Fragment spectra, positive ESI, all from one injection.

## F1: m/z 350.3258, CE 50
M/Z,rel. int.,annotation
57.0698,100.0,C4H9+
71.0857,66.0,C5H11+
89.0598,44.8,
151.0963,37.4,C6H15O4+
85.1013,23.6,C6H13+
218.8757,14.1,
51.8987,12.9,
218.9038,12.0,
77.8992,11.0,
61.0261,10.9,
Result: C19H44NO4+; most likely C19H40O4 as [M+NH4]+. No structure assigned. RT = 0.8 min.
Candidates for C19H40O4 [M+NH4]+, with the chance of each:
  2-[2-(2-tridecoxyethoxy)ethoxy]ethanol, CCCCCCCCCCCCCOCCOCCOCCO, p=46%
  2-[2-[2-(11-methyldodecoxy)ethoxy]ethoxy]ethanol, CC(C)CCCCCCCCCCOCCOCCOCCO, p=7%
  other, p=47%

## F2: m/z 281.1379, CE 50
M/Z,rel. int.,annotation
107.0854,100.0,C8H11+
135.0804,72.6,C9H11O+
69.0334,64.6,C4H5O+
57.0334,30.4,C3H5O+
85.0282,26.3,C4H5O2+
61.0282,20.8,C2H5O2+
91.0538,14.9,C7H7+
83.0488,14.8,C5H7O+
55.0543,9.9,C4H7+
81.0336,8.7,C5H5O+
Result: Ion formula C15H21O5+; adduct and structure open. RT = 0.8 min.
Candidates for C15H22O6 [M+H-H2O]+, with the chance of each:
  Cc1ccc(C2OC(CO)C(O)C(C(O)CO)O2)cc1C, p=27%
  Cc1ccc(C2OCC(O)C(C(O)C(O)CO)O2)cc1C, p=9%
  Cc1ccc(C2OCC(O)C(C(O)C(O)CO)O2)c(C)c1, p=7%
  other, p=57%

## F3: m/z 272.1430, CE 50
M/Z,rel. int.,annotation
272.1433,100.0,C20H18N+ (precursor)
257.1199,11.1,C19H15N+•
141.0705,2.4,C11H9+
128.0623,2.1,C10H8+•
62.0601,1.8,
57.0698,1.8,C4H9+
168.0806,1.8,C12H10N+
167.0731,1.7,C12H9N+•
51.9345,1.2,
Result: Best formula C20H17N as [M+H]+; not identified further. RT = 0.8 min

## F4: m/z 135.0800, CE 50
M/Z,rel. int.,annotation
107.0855,100.0,C8H11+ (CO lost)
91.0543,38.2,C7H7+ (C2H4O lost)
135.0807,18.0,C9H11O+ (precursor)
105.0703,16.8,C8H9+ (CH2O lost)
109.0649,8.5,C7H9O+ (C2H2 lost)
119.0609,7.6,
41.9050,4.9,
53.9128,4.8,
Result: Ion formula C9H11O+; adduct and structure open. May be an in-source fragment. RT = 0.8 min

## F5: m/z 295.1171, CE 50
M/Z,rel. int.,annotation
133.0648,100.0,C9H9O+
105.0702,16.9,C8H9+
97.0283,13.9,C5H5O2+
133.0762,12.9,
107.0856,9.2,C8H11+
51.9799,7.0,
Result: Ion formula C15H19O6+; adduct and structure open. RT = 0.8 min

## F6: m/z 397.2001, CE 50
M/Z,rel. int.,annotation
119.0855,100.0,C9H11+
91.0540,5.8,C7H7+
69.0336,4.1,C4H5O+
Result: Ion formula C24H29O5+; adduct and structure open. RT = 0.8 min

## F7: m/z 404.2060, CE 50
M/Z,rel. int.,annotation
105.0702,100.0,C8H9+
121.0652,48.1,C8H9O+
93.0702,33.9,C7H9+
270.7318,32.8,
148.1259,26.5,
Result: Ion formula C22H30NO6+; adduct and structure open. RT = 0.8 min

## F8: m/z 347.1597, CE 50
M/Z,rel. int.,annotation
255.1123,100.0,C15H15N2O2+ (C3H8O3 lost)
283.1078,90.4,C16H15N2O3+ (C2H8O2 lost)
241.0972,59.7,C14H13N2O2+
226.0745,28.7,C13H10N2O2+•
227.1174,21.0,C14H15N2O+
315.1331,20.5,C17H19N2O4+ (CH4O lost)
240.0893,18.7,C14H12N2O2+•
213.1013,17.4,C13H13N2O+
269.1300,14.5,
239.0835,13.6,
Result: Ion formula C18H23N2O5+; adduct and structure open. RT = 0.8 min

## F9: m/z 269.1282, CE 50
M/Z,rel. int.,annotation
225.1016,100.0,C14H13N2O+ (C2H4O lost)
269.1291,84.3,C16H17N2O2+ (precursor)
254.1059,83.1,
226.1100,69.5,C14H14N2O+•
239.0815,56.4,C14H11N2O2+ (C2H6 lost)
224.1076,50.5,C15H14NO+ (CH3NO lost)
211.0867,42.6,C13H11N2O+ (C3H6O lost)
253.0993,34.4,
133.0505,18.1,
Result: C16H17N2O2+; most likely C16H16N2O2 as [M+H]+. No structure assigned. RT = 0.8 min.
Candidates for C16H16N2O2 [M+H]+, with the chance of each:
  C=C1C=C(C)c2cc3c(C)cc(O)nc3c(O)c2N1C, p=24%
  CC1=C(C)CC2=C(C1)C(=O)c1nc(C)c(C)nc1C2=O, p=9%
  CC1(C)C(=O)Nc2cc3c4c([nH]c3cc21)C(=O)CCC4 (in silico), p=3%
  other, p=64%

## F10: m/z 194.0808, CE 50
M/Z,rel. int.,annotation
135.0443,100.0,C8H7O2+ (C2H5NO lost)
162.0549,92.3,C9H8NO2+ (CH4O lost)
107.0494,57.3,C7H7O+ (C3H5NO2 lost)
58.0649,27.8,C3H8N+
166.8963,26.5,
166.0864,25.6,C9H12NO2+ (CO lost)
106.0656,25.4,C7H8N+ (C3H4O3 lost)
186.9284,21.2,
44.9003,19.2,
Result: Ion formula C10H12NO3+; adduct and structure open. RT = 0.8 min

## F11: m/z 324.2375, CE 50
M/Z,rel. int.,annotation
59.0491,100.0,C3H7O+
115.0753,19.7,C6H11O2+
100.8889,18.3,
59.9181,17.9,
Result: Ion formula C15H34NO6+; adduct and structure open. RT = 0.8 min

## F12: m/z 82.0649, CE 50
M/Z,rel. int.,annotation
41.0385,100.0,C3H5+ (C2H3N lost)
82.0650,16.0,C5H8N+ (precursor)
42.0338,11.0,C2H4N+ (C3H4 lost)
55.0418,10.1,
Result: Ion formula C5H8N+; adduct and structure open. RT = 0.8 min

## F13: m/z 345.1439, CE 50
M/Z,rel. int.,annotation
295.1083,100.0,C17H15N2O3+ (CH6O2 lost)
253.0974,79.3,C15H13N2O2+ (C3H8O3 lost)
285.1232,66.4,C16H17N2O3+ (C2H4O2 lost)
271.1068,62.7,C15H15N2O3+ (C3H6O2 lost)
225.1033,38.8,
210.0786,25.6,C13H10N2O+•
269.1283,22.5,C16H17N2O2+ (C2H4O3 lost)
227.1173,20.8,C14H15N2O+
256.0840,20.2,C14H12N2O3+•
270.1010,19.9,
Result: C18H21N2O5+; most likely C18H20N2O5 as [M+H]+. No structure assigned. RT = 0.8 min

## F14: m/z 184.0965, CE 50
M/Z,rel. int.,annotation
152.0706,100.0,C8H10NO2+ (CH4O lost)
92.0496,88.9,C6H6N+ (C3H8O3 lost)
120.0443,71.9,C7H6NO+ (C2H8O2 lost)
65.0386,32.5,C5H5+
125.0594,31.4,C7H9O2+ (C2H5NO lost)
63.8913,27.1,
124.0761,26.7,C7H10NO+ (C2H4O2 lost)
94.9015,22.9,
94.8933,21.5,
Result: Ion formula C9H14NO3+; adduct and structure open. May be an in-source fragment. RT = 0.8 min

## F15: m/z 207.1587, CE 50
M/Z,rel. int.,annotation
73.0649,100.0,C4H9O+
59.0491,37.7,C3H7O+
74.9851,26.5,
95.0551,23.1,
153.9213,21.5,
Result: Ion formula C10H23O4+; adduct and structure open. RT = 0.9 min.
Candidates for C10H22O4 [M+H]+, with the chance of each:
  COCC(C)OCC(C)OCC(C)O, p=15%
  other, p=85%

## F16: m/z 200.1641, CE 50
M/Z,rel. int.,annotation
81.0699,100.0,C6H9+
95.0854,93.0,C7H11+
55.0543,41.9,C4H7+
129.0693,40.5,
Result: Ion formula C11H22NO2+; adduct and structure open. RT = 0.9 min

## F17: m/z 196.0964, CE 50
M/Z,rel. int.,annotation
149.0468,100.0,C8H7NO2+•
181.0729,83.6,C9H11NO3+•
167.0577,62.3,C8H9NO3+•
196.0963,62.0,C10H14NO3+ (precursor)
93.0572,53.6,C6H7N+•
121.0522,41.9,C7H7NO+•
66.0464,28.2,
136.0758,9.9,C8H10NO+ (C2H4O2 lost)
108.0802,6.1,C7H10N+ (C3H4O3 lost)
72.0878,4.9,
Result: C10H14NO3+; most likely C10H13NO3 as [M+H]+. No structure assigned. RT = 0.9 min.
Candidates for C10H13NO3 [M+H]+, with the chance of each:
  Damascenine, CNc1c(OC)cccc1C(=O)OC, p=22%
  other, p=78%

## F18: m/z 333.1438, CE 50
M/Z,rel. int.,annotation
91.0541,100.0,C7H7+
58.0650,51.1,C3H8N+
92.0574,42.3,
241.2720,23.8,
255.1128,22.7,C15H15N2O2+ (C2H6O3 lost)
241.0974,14.3,C14H13N2O2+ (C3H8O3 lost)
283.1081,11.5,C16H15N2O3+ (CH6O2 lost)
59.0685,8.9,
240.2684,8.1,
227.1183,5.8,C14H15N2O+
Result: Ion formula C17H21N2O5+; adduct and structure open. Another ion of the same compound would help confirm this. RT = 0.9 min

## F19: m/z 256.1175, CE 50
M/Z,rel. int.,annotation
164.0706,100.0,C9H10NO2+ (C3H8O3 lost)
224.0917,44.3,C11H14NO4+ (CH4O lost)
178.0862,14.4,C10H12NO2+ (C2H6O3 lost)
75.0440,9.6,C3H7O2+
136.0757,6.8,C8H10NO+
121.0523,5.8,
108.0806,5.3,C7H10N+
206.0816,5.0,C11H12NO3+ (CH6O2 lost)
150.0550,3.8,
135.0680,3.7,
Result: Ion formula C12H18NO5+; adduct and structure open. RT = 0.9 min

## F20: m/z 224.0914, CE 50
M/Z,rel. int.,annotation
164.0706,100.0,C9H10NO2+ (C2H4O2 lost)
224.0916,20.8,C11H14NO4+ (precursor)
178.0862,13.4,C10H12NO2+ (CH2O2 lost)
150.0549,10.5,C8H8NO2+ (C3H6O2 lost)
136.0757,8.4,C8H10NO+ (C3H4O3 lost)
108.0805,7.2,C7H10N+
121.0521,6.6,
107.0730,5.2,
135.0679,4.9,
93.0570,3.9,
Result: Ion formula C11H14NO4+; adduct and structure open. RT = 0.9 min

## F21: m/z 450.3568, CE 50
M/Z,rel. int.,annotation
85.0283,100.0,C4H5O2+
67.0541,19.9,C5H7+
81.0698,19.4,C6H9+
60.0807,14.8,C3H10N+
95.0855,12.6,C7H11+
344.3171,10.7,
70.0650,10.4,C4H8N+
300.2894,9.3,C18H38NO2+
109.1012,5.6,C8H13+
144.1021,5.3,C7H14NO2+
Result: Ion formula C27H48NO4+; adduct and structure open. RT = 0.9 min

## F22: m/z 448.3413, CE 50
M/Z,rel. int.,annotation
85.0283,100.0,C4H5O2+
448.3438,22.1,C27H46NO4+ (precursor)
60.0807,20.9,C3H10N+
67.0542,20.5,C5H7+
79.0543,15.9,C6H7+
81.0699,14.1,C6H9+
95.0858,12.8,C7H11+
93.0700,11.6,C7H9+
121.1012,6.2,C9H13+
144.1021,6.1,C7H14NO2+
Result: Ion formula C27H46NO4+; adduct and structure open. RT = 0.9 min

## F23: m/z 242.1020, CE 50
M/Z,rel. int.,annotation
164.0704,100.0,C9H10NO2+ (C2H6O3 lost)
150.0550,69.9,C8H8NO2+ (C3H8O3 lost)
94.0655,34.5,C6H8N+
224.0918,24.4,C11H14NO4+ (H2O lost)
122.0599,15.9,C7H8NO+
136.0765,12.5,C8H10NO+
178.0873,11.1,
182.0836,10.7,
168.0665,7.7,
Result: Ion formula C11H16NO5+; adduct and structure open. RT = 0.9 min

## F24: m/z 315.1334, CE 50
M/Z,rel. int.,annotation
255.1126,100.0,C15H15N2O2+ (C2H4O2 lost)
227.1178,90.3,C14H15N2O+ (C3H4O3 lost)
240.0892,53.2,C14H12N2O2+•
269.1283,45.7,C16H17N2O2+ (CH2O2 lost)
297.1229,34.9,C17H17N2O3+ (H2O lost)
287.1385,29.3,C16H19N2O3+ (CO lost)
212.0936,27.5,C13H12N2O+•
210.0918,18.1,C14H12NO+
211.0853,15.8,
199.1225,15.6,C13H15N2+
Result: C17H19N2O4+; most likely C17H18N2O4 as [M+H]+. No structure assigned. RT = 0.9 min

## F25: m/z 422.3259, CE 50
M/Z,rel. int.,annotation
85.0283,100.0,C4H5O2+
422.3270,18.8,C25H44NO4+ (precursor)
81.0698,18.8,C6H9+
67.0541,17.9,C5H7+
60.0807,14.2,C3H10N+
95.0856,12.0,C7H11+
55.0543,6.2,C4H7+
109.1011,5.8,C8H13+
144.1020,5.5,C7H14NO2+
57.0335,4.8,C3H5O+
Result: Ion formula C25H44NO4+; adduct and structure open. RT = 0.9 min

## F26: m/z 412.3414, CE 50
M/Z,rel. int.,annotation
85.0283,100.0,C4H5O2+
412.3424,18.9,C24H46NO4+ (precursor)
60.0807,12.0,C3H10N+
57.0335,3.4,
95.0856,3.3,
144.1022,3.3,
353.2723,2.6,
55.0542,2.6,
69.0699,2.5,
104.8869,2.2,
Result: Ion formula C24H46NO4+; adduct and structure open. Class: Fatty Acyls. RT = 0.9 min

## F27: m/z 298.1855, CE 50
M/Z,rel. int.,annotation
87.0440,100.0,C4H7O2+
89.0595,25.2,C4H9O2+
59.0492,14.4,C3H7O+
195.1233,7.2,C8H19O5+
131.0703,7.1,C6H11O3+
133.0861,6.4,C6H13O3+
103.0754,4.6,C5H11O2+
219.1217,4.6,C10H19O5+ (C2H9NO2 lost)
220.9941,4.6,
Result: C12H28NO7+; most likely C12H24O7 as [M+NH4]+. No structure assigned. RT = 0.9 min.
Candidates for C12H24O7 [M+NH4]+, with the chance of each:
  O=CCOCCOCCOCCOCCOCCO, p=18%
  1,4,7,10,13,16-hexaoxacyclooctadecan-2-ol, OC1COCCOCCOCCOCCOCCO1, p=6%
  other, p=76%

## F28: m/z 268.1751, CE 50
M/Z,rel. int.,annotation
87.0439,100.0,C4H7O2+
89.0595,69.9,C4H9O2+
131.0700,42.4,C6H11O3+
59.0490,33.6,C3H7O+
136.0619,21.8,
133.0854,17.3,C6H13O3+
175.0966,16.1,C8H15O4+ (C3H11NO2 lost)
103.0756,11.4,C5H11O2+
177.1122,9.2,C8H17O4+ (C3H9NO2 lost)
86.0597,7.6,
Result: Ion formula C11H26NO6+; adduct and structure open. RT = 0.9 min

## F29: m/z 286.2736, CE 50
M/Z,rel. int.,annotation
268.2630,100.0,C17H34NO+ (H2O lost)
86.0599,62.3,C4H8NO+
286.2751,34.4,C17H36NO2+ (precursor)
57.0699,33.2,C4H9+
100.0756,16.0,C5H10NO+
58.0651,15.6,C3H8N+
71.0858,15.3,C5H11+
59.9706,8.4,
255.2356,8.2,
220.9900,7.5,
Result: C17H36NO2+; most likely C17H35NO2 as [M+H]+. No structure assigned. RT = 0.9 min

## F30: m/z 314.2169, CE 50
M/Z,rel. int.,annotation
59.0490,100.0,C3H7O+
89.0596,54.7,C4H9O2+
103.0752,52.1,C5H11O2+
133.0860,18.0,C6H13O3+
85.0284,10.4,C4H5O2+
147.1017,9.8,C7H15O3+
203.1918,3.7,
Result: C13H32NO7+; most likely C13H28O7 as [M+NH4]+. No structure assigned. RT = 0.9 min.
Candidates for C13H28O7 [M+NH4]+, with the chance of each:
  hexaethylene glycol monomethyl ether, COCCOCCOCCOCCOCCOCCO, p=43%
  COCCOCCOCCOCCOCC(OC)OC (in silico), p=5%
  other, p=52%

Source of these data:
Sample origin: Homo sapiens (uninfected)
Mass spectrometer: Thermo Orbitrap Exploris 240
Health: uninfected
Time: 8 h
Material: red blood cells
Treatment: vehicle (DMSO)
This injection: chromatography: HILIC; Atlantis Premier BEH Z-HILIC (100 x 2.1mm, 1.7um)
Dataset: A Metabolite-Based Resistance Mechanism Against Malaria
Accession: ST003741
